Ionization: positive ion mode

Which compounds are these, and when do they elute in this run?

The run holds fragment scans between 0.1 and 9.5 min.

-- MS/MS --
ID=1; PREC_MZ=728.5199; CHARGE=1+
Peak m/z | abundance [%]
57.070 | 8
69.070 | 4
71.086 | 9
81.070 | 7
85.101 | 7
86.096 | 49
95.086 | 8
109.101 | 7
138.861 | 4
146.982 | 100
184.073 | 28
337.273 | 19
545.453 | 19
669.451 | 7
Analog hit: PC 34:1 | [M+Na]+ | delta -54.0470 | -C4H6. Likely C38H76NO8P, observed as [M+Na]+. The link is tentative. Eluted at 8.27 min.
Peak formulas, by exact mass: 57.070 C4H9+; 69.070 C5H9+; 71.086 C5H11+; 81.070 C6H9+; 86.096 C5H12N+; 95.086 C7H11+; 109.101 C8H13+; 146.982 C2H5NaO4P+; 545.453 C33H62NaO4+

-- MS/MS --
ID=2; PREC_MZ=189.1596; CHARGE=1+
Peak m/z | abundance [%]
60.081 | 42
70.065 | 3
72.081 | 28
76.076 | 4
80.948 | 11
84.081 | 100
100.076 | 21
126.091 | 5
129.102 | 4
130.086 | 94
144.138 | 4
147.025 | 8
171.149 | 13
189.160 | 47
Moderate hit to Nepsilon,nepsilon,nepsilon-trimethyllysine, C[N+](C)(C)CCCCC(N)C(=O)[O-]; C9H20N2O2 as [M+H]+. The formula is firmer than the structure. Eluted at 0.25 min.
Peak formulas, by exact mass: 60.081 C3H10N+; 84.081 C5H10N+; 130.086 C6H12NO2+ loss of C3H9N; 144.138 C8H18NO+ loss of CH3NO; 189.160 C9H21N2O2+ (precursor)

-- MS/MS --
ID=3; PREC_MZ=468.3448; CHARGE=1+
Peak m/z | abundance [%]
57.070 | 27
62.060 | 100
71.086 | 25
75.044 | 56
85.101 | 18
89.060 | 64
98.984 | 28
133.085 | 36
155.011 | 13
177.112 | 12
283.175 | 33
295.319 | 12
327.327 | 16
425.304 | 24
Ion formula C23H51NO6P+; adduct and structure open. May be an in-source fragment. Eluted at 7.02 min.
Peak formulas, by exact mass: 57.070 C4H9+; 62.060 C2H8NO+; 71.086 C5H11+; 75.044 C3H7O2+; 85.101 C6H13+; 98.984 H4O4P+; 155.011 C3H8O5P+; 327.327 C21H43O2+; 425.304 C21H46O6P+ loss of C2H5N

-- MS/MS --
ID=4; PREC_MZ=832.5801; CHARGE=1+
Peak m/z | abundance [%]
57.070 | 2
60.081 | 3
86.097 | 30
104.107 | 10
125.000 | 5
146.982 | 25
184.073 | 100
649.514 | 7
Lipid PC 40:7 (C48H82NO8P, [M+H]+); chains and positions are not fixed. Eluted at 6.47 min.
Peak formulas, by exact mass: 86.097 C5H12N+; 104.107 C5H14NO+; 125.000 C2H6O4P+; 184.073 C5H15NO4P+; 649.514 C36H74O7P+

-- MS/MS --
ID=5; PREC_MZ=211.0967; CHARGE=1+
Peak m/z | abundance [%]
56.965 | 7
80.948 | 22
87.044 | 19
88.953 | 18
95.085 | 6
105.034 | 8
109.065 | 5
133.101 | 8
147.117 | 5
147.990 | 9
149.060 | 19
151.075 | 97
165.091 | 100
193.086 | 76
Ion C11H15O4+, likely [M+H]+ of C11H14O4; structure open. Likely class: Phenylpropanoic acids. Eluted at 3.87 min.
Ranked candidates for C11H14O4 [M+H]+: COc1ccc(CCC(=O)O)cc1OC, p=30%; 3-(3,5-dimethoxyphenyl)propanoic acid, COc1cc(CCC(=O)O)cc(OC)c1, p=8%; not listed, p=62%
Peak formulas, by exact mass: 87.044 C4H7O2+; 95.085 C7H11+; 105.034 C7H5O+; 109.065 C7H9O+; 133.101 C10H13+ loss of CH2O4; 149.060 C9H9O2+ loss of C2H6O2; 151.075 C9H11O2+ loss of C2H4O2; 165.091 C10H13O2+ loss of CH2O2; 193.086 C11H13O3+ loss of H2O

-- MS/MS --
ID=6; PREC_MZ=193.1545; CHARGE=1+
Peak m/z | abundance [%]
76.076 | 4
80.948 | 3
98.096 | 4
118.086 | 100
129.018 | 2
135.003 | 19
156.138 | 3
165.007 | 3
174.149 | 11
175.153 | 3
Ion formula C8H21N2O3+; adduct and structure open. This ion alone may not settle the call. Eluted at 0.33 min.
Peak formulas, by exact mass: 98.096 C6H12N+ loss of C2H9NO3; 118.086 C5H12NO2+ loss of C3H9NO
